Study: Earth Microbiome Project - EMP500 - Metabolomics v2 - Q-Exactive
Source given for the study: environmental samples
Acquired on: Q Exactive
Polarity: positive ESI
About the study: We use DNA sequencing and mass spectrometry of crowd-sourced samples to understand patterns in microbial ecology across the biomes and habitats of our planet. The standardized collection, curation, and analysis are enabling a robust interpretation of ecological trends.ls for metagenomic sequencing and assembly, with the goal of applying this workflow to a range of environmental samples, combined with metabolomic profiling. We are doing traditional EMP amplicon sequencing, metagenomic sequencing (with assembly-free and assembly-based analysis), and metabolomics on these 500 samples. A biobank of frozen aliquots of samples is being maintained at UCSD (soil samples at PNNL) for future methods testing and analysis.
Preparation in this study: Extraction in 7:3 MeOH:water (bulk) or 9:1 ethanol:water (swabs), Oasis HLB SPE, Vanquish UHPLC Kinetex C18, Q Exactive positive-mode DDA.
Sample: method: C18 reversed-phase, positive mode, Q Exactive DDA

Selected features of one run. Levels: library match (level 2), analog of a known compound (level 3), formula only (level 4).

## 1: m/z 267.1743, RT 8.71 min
strong (>30%): 239.1793 [C18H23+ loss of CO] 267.1743 [C19H23O+ precursor]
medium (5-30%): 145.1011 [C11H13+] 173.0960 [C12H13O+ loss of C7H10] 183.1167 [C14H15+ loss of C5H8O] 171.1167 [C13H15+ loss of C6H8O] 197.1324 [C15H17+ loss of C4H6O] 95.0855 [C7H11+] 224.1558
weak (<5%): 252.1506
Interpretation: The ion is C19H23O+. (p = 1.00)

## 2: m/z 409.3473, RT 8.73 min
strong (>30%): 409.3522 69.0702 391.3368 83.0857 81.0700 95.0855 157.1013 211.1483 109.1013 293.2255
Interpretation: Unknown.

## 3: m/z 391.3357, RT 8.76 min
strong (>30%): 391.3357 [C29H43+ precursor] 81.0700 [C6H9+] 157.1012 [C12H13+] 69.0702 [C5H9+] 293.2260 [C22H29+ loss of C7H14] 363.3046 [C27H39+ loss of C2H4]
medium (5-30%): 237.1637 [C18H21+] 197.1322 [C15H17+] 95.0855 [C7H11+] 109.1012 [C8H13+]
Interpretation: The ion is C29H43+. Likely class: Steroids and steroid derivatives. (p = 0.91)

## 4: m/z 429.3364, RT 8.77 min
strong (>30%): 69.0702 [C5H9+] 429.3331 [C28H45O3+ precursor] 81.0701 [C6H9+] 83.0856 [C6H11+] 411.3243 [C28H43O2+ loss of H2O]
medium (5-30%): 177.1275 57.0704 [C4H9+] 95.0855 [C7H11+] 107.0855 [C8H11+] 393.3148 [C28H41O+ loss of 2 H2O]
Interpretation: Ergosterol peroxide, C28H44O3, [M+H]+, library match (level 2). SMILES CC12CCC(O)CC13C=CC1(OO3)C3CCC(C(C)C=CC(C)C(C)C)C3(C)CCC12. (Steroids and steroid derivatives)

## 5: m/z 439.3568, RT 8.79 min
strong (>30%): 191.1065 [C12H15O2+] 173.0960 [C12H13O+]
medium (5-30%): 421.3465 [C30H45O+ loss of H2O] 439.3606 [C30H47O2+ precursor] 175.1117 [C12H15O+] 69.0702 [C5H9+] 215.1428 [C15H19O+] 83.0857 [C6H11+] 123.1169 [C9H15+] 109.1010 [C8H13+]
Interpretation: The ion is C30H47O2+. Likely class: Steroids and steroid derivatives. (p = 1.00).
Candidates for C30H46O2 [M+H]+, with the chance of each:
- CC(C)CCCC(C)C1CCC2(C)C3=C(C=CC12C)C1(C)CCC(O)C(C)(C)C1=CC3=O (5%)
- CC(CCCC(C)C1CCC2C3=C(CCC21C)C1(C)CCC(O)CC1=CC3=O)C1CC1C (in silico) (5%)
- not listed (90%)

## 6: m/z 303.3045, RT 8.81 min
strong (>30%): 135.1166 [C10H15+] 303.3043 [C22H39+ precursor] 121.1010 95.0854 [C7H11+] 81.0700 [C6H9+] 149.1324 [C11H17+] 93.0698 [C7H9+] 107.0854 [C8H11+]
medium (5-30%): 67.0545 [C5H7+] 79.0544 [C6H7+]
Interpretation: The ion is C22H39+. (p = 0.98)

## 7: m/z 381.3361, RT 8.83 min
strong (>30%): 289.2886 135.1166 [C10H15+] 381.3368 [C24H45O3+ precursor] 95.0855 [C7H11+] 81.0700 [C6H9+] 97.1011 [C7H13+] 149.1320 [C11H17+] 109.1010 [C8H13+] 69.0701 [C5H9+] 83.0856 [C6H11+]
Interpretation: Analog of FA 22:1; mass difference +42.0106, +C2H2O. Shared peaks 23, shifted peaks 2. Likely C24H44O3, observed as [M+H]+. The link is tentative.

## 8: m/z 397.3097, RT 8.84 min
strong (>30%): 397.3083 [C27H41O2+ precursor] 95.0854 [C7H11+] 329.2411 177.0904 [C11H13O2+] 109.1011 [C8H13+] 205.1954 [C15H25+] 123.1166 [C9H15+] 217.1233 149.1329 [C11H17+]
medium (5-30%): 191.1065 [C12H15O2+]
Interpretation: The ion is C27H41O2+. (p = 1.00)

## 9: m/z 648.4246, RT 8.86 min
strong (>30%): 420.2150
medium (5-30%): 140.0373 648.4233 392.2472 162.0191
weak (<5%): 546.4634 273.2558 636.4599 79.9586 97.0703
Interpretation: No annotation.

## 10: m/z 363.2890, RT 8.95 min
strong (>30%): 363.2887 [C23H39O3+ precursor]
medium (5-30%): 69.0702 [C5H9+] 123.0803 [C8H11O+] 179.1429 [C12H19O+] 307.2269 [C19H31O3+ loss of C4H8] 331.2632 [C22H35O2+ loss of CH4O] 83.0857 [C6H11+] 95.0854 [C7H11+] 81.0700 [C6H9+] 159.1164 [C12H15+]
Interpretation: The ion is C23H39O3+. (p = 0.99)

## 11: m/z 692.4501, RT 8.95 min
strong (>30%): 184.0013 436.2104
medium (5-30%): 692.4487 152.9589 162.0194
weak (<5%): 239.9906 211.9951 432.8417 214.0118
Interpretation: No annotation.

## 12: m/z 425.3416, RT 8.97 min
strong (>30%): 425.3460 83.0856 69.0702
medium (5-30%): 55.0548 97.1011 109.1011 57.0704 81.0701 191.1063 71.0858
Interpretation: No annotation.

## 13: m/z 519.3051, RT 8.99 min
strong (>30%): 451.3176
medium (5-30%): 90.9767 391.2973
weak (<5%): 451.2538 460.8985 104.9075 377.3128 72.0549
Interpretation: No annotation.

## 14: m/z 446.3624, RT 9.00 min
strong (>30%): 369.3155 [C26H41O+ loss of C2H7NO2]
medium (5-30%): 95.0854 [C7H11+] 205.1949 [C15H25+] 109.1011 [C8H13+] 351.3048 [C26H39+ loss of C2H9NO3] 123.1168 [C9H15+] 177.1636 [C13H21+] 81.0700 [C6H9+] 151.1478 [C11H19+] 163.1481 [C12H19+]
Interpretation: C28H48NO3+; most likely C28H44O3 as [M+NH4]+. No structure assigned. (p = 0.96).
Candidates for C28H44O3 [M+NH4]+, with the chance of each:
- CCC1(C)CCCC2(C)C1CCC1(C)C3CC=C(C(C)=O)CC3(C)C(OC(C)=O)CC21 (19%)
- not listed (81%)

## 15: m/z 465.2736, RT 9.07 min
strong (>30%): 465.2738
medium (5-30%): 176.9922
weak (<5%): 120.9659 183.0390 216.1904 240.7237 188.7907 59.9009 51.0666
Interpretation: Unassigned.

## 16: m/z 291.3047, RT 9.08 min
strong (>30%): 95.0855 [C7H11+] 81.0700 [C6H9+] 109.1012 [C8H13+]
medium (5-30%): 67.0545 [C5H7+] 291.3043 [C21H39+ precursor] 69.0701 [C5H9+] 123.1170 [C9H15+] 83.0857 [C6H11+] 97.1011 [C7H13+] 55.0547 [C4H7+]
Interpretation: The ion is C21H39+. (p = 1.00)

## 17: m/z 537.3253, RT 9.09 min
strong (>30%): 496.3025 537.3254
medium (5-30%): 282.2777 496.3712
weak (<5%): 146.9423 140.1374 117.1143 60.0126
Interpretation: Not annotated.

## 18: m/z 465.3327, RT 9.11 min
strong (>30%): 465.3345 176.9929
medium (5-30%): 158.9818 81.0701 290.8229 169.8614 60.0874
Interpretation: Unassigned.

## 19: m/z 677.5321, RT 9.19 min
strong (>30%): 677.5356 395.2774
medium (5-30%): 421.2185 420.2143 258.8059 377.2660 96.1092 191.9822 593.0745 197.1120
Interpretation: Not annotated.

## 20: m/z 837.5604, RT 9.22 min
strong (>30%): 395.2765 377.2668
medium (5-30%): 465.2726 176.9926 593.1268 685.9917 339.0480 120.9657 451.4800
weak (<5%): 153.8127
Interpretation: Unknown.

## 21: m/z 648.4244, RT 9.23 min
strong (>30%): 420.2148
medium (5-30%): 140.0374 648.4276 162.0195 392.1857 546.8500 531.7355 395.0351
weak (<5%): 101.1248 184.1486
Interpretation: No confident match or formula.

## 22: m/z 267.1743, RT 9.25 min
strong (>30%): 239.1792 [C18H23+ loss of CO] 267.1741 [C19H23O+ precursor]
medium (5-30%): 145.1011 [C11H13+] 173.0963 [C12H13O+ loss of C7H10] 183.1165 [C14H15+ loss of C5H8O] 171.1168 [C13H15+ loss of C6H8O] 95.0856 [C7H11+] 224.1557 143.0852 [C11H11+] 197.1315 [C15H17+ loss of C4H6O]
Interpretation: The ion is C19H23O+. (p = 1.00)

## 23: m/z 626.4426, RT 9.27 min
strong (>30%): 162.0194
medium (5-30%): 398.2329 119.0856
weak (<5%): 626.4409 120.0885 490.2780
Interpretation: Unassigned.

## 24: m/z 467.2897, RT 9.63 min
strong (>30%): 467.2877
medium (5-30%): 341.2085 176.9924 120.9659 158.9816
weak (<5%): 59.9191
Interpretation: Not annotated.

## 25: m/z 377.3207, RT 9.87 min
strong (>30%): 377.3203 [C28H41+ precursor] 157.1011 [C12H13+] 159.1167 [C12H15+]
medium (5-30%): 69.0701 [C5H9+] 171.1163 [C13H15+] 149.1325 [C11H17+] 140.0372 81.0701 [C6H9+] 253.1942 [C19H25+] 93.0697 [C7H9+]
Interpretation: The ion is C28H41+. (p = 0.99).
Candidates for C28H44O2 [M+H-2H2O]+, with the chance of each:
- CC1=C(C=CC2=CCCC3(C)C2CCC3C(C)C=CC(C)C(C)C)CC(O)CC1O (6%)
- CC(C)C(C)C=CC(C)C1CCC2C3=C(CCC21C)C1(C)CCC(O)CC1(O)C=C3 (in silico) (5%)
- not listed (89%)

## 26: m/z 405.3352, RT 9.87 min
strong (>30%): 405.3360 [C26H45O3+ precursor] 179.1428 [C12H19O+]
medium (5-30%): 123.0802 [C8H11O+] 349.2734 [C22H37O3+ loss of C4H8] 95.0855 [C7H11+] 69.0702 [C5H9+] 81.0700 [C6H9+]
weak (<5%): 135.1165 [C10H15+] 109.1009 [C8H13+] 387.3252 [C26H43O2+ loss of H2O]
Interpretation: The ion is C26H45O3+. (p = 0.96)

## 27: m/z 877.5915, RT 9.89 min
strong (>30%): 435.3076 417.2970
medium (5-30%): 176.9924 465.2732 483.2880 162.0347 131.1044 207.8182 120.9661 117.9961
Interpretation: Unknown.

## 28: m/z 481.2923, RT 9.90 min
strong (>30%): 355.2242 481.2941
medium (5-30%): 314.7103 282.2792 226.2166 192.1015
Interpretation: Not annotated.

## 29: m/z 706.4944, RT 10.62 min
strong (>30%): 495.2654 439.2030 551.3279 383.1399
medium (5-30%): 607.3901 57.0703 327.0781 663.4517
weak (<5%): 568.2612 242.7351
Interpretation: No confident match or formula.

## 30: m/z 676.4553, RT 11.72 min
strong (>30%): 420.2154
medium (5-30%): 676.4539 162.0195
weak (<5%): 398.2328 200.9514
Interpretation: Not annotated.

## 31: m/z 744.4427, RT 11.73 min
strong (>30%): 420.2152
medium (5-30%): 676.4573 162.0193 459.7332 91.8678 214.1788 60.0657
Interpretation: No confident match or formula.

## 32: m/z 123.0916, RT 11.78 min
strong (>30%): 123.0915 [C7H11N2+ precursor]
weak (<5%): 82.0652 [C5H8N+ loss of C2H3N] 72.9373 90.9478
Interpretation: The ion is C7H11N2+. (p = 1.00)
